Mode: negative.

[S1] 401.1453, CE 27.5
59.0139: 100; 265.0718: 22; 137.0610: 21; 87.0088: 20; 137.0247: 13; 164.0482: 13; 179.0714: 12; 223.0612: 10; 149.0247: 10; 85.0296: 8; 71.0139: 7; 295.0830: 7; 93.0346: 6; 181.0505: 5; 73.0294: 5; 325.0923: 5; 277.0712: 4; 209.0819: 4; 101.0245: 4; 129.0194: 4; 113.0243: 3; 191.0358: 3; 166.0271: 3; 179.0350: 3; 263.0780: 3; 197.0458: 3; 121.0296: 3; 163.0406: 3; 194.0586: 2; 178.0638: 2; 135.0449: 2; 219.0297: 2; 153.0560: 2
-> Tentative composition C18H25O10-.
Fragment ions: 295.0830 C14H15O7-; 265.0718 C13H13O6-; 223.0612 C11H11O5-; 181.0505 C9H9O4-; 179.0714 C10H11O3-; 164.0482 C9H8O3-•; 149.0247 C8H5O3-; 137.0610 C8H9O2-; 137.0247 C7H5O3-; 93.0346 C6H5O-; 87.0088 C3H3O3-; 85.0296 C4H5O2-; 73.0294 C3H5O2-; 71.0139 C3H3O2-; 59.0139 C2H3O2-

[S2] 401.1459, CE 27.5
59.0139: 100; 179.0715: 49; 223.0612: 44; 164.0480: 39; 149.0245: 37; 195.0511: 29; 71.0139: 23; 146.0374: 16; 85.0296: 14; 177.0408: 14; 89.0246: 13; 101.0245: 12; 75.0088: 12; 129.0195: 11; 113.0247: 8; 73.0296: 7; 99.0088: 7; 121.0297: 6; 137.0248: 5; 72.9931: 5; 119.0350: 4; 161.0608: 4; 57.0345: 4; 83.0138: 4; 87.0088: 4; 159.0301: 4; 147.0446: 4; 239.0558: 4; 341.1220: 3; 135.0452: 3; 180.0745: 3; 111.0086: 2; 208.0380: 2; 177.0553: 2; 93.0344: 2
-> Ion C18H25O10-, likely [M-H]- of C18H26O10; structure open.
Fragment ions: 223.0612 C11H11O5-; 195.0511 C6H11O7-; 179.0715 C10H11O3-; 177.0408 C6H9O6-; 164.0480 C9H8O3-•; 161.0608 C10H9O2-; 149.0245 C8H5O3-; 146.0374 C9H6O2-•; 137.0248 C7H5O3-; 129.0195 C5H5O4-; 121.0297 C7H5O2-; 119.0350 C4H7O4-; 113.0247 C5H5O3-; 101.0245 C4H5O3-; 99.0088 C4H3O3-; 89.0246 C3H5O3-; 85.0296 C4H5O2-; 75.0088 C2H3O3-; 73.0296 C3H5O2-; 72.9931 C2HO3-; 71.0139 C3H3O2-; 59.0139 C2H3O2-; 57.0345 C3H5O-

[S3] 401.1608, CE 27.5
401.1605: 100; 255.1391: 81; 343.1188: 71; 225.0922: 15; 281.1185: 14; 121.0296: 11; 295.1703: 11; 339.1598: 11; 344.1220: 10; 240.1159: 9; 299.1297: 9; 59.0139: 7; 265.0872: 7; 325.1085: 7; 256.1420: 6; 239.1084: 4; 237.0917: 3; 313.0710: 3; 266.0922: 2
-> Ion C22H25O7-, likely [M-H]- of C22H26O7; structure open.
Fragment ions: 401.1605 C22H25O7- (precursor); 343.1188 C19H19O6- (loss of C3H6O); 339.1598 C21H23O4- (loss of CH2O3); 325.1085 C19H17O5- (loss of C3H8O2); 299.1297 C18H19O4-; 295.1703 C20H23O2-; 281.1185 C18H17O3-; 265.0872 C17H13O3-; 255.1391 C17H19O2-; 240.1159 C16H16O2-•; 239.1084 C16H15O2-; 237.0917 C16H13O2-; 225.0922 C15H13O2-; 121.0296 C7H5O2-; 59.0139 C2H3O2-

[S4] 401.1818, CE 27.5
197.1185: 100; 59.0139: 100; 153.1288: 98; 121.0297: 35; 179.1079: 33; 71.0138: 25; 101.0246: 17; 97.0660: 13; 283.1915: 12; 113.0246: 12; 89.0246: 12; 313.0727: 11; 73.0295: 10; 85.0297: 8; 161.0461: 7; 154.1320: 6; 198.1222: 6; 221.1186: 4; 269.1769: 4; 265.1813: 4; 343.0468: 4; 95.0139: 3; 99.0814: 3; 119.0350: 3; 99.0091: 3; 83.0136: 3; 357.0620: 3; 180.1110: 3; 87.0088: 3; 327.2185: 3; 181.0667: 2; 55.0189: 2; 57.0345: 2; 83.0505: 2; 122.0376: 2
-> Ion C19H29O9-, likely [M-H]- of C19H30O9; structure open.
Fragment ions: 283.1915 C16H27O4-; 221.1186 C13H17O3-; 197.1185 C11H17O3-; 179.1079 C11H15O2-; 161.0461 C6H9O5-; 153.1288 C10H17O-; 121.0297 C7H5O2-; 113.0246 C5H5O3-; 101.0246 C4H5O3-; 97.0660 C6H9O-; 89.0246 C3H5O3-; 85.0297 C4H5O2-; 73.0295 C3H5O2-; 71.0138 C3H3O2-; 59.0139 C2H3O2-

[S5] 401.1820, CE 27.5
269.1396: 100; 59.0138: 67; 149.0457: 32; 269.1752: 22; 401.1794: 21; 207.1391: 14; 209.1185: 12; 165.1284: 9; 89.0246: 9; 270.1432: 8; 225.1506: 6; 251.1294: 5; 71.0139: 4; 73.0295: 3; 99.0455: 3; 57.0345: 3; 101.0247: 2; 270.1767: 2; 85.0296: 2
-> Ion C19H29O9-, likely [M-H]- of C19H30O9; structure open.
Fragment ions: 401.1794 C19H29O9- (precursor); 269.1396 C14H21O5-; 251.1294 C14H19O4-; 225.1506 C13H21O3-; 209.1185 C12H17O3-; 207.1391 C13H19O2-; 165.1284 C11H17O-; 149.0457 C5H9O5-; 89.0246 C3H5O3-; 59.0138 C2H3O2-

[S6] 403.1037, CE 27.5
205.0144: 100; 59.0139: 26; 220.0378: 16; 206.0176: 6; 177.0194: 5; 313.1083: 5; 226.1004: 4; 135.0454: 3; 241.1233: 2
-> Tentative composition C20H19O9-.
Fragment ions: 313.1083 C18H17O5- (loss of C2H2O4); 220.0378 C11H8O5-•; 177.0194 C9H5O4-; 59.0139 C2H3O2-

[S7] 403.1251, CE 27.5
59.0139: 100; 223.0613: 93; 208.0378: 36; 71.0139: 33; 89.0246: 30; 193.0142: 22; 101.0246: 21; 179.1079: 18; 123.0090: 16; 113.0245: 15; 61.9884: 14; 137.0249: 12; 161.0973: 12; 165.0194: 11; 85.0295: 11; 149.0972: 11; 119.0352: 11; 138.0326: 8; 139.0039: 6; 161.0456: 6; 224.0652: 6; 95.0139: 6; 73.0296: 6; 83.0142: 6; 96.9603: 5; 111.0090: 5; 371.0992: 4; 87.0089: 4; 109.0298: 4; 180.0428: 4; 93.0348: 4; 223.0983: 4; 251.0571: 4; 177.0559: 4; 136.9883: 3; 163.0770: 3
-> Composition C17H23O11-; not identified further.
Fragment ions: 371.0992 C16H19O10- (loss of CH4O); 223.0613 C11H11O5-; 208.0378 C10H8O5-•; 193.0142 C9H5O5-; 179.1079 C11H15O2-; 165.0194 C8H5O4-; 161.0973 C11H13O-; 161.0456 C6H9O5-; 149.0972 C10H13O-; 137.0249 C7H5O3-; 119.0352 C4H7O4-; 113.0245 C5H5O3-; 111.0090 C5H3O3-; 109.0298 C6H5O2-; 101.0246 C4H5O3-; 95.0139 C5H3O2-; 93.0348 C6H5O-; 89.0246 C3H5O3-; 87.0089 C3H3O3-; 85.0295 C4H5O2-; 83.0142 C4H3O2-; 73.0296 C3H5O2-; 71.0139 C3H3O2-; 59.0139 C2H3O2-

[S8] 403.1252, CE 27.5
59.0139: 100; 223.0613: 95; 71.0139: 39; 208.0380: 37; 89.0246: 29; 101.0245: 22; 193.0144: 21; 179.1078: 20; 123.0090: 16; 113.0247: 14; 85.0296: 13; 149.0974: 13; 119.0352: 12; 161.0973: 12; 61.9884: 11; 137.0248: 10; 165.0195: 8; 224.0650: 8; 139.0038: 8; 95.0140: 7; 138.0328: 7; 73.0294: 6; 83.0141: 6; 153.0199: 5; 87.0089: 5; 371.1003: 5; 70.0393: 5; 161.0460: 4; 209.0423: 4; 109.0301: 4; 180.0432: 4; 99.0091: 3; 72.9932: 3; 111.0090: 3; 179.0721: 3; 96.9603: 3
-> Composition C17H23O11-; not identified further.
Fragment ions: 223.0613 C11H11O5-; 208.0380 C10H8O5-•; 193.0144 C9H5O5-; 179.1078 C11H15O2-; 165.0195 C8H5O4-; 161.0973 C11H13O-; 153.0199 C7H5O4-; 149.0974 C10H13O-; 137.0248 C7H5O3-; 119.0352 C4H7O4-; 113.0247 C5H5O3-; 101.0245 C4H5O3-; 95.0140 C5H3O2-; 89.0246 C3H5O3-; 87.0089 C3H3O3-; 85.0296 C4H5O2-; 83.0141 C4H3O2-; 73.0294 C3H5O2-; 71.0139 C3H3O2-; 59.0139 C2H3O2-

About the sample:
Study organism: Amorpha fruticosa
Instrument: Q Exactive
Data set: Reference metabolome of Amorpha fruticosa, several tissues, redundant spectra removed
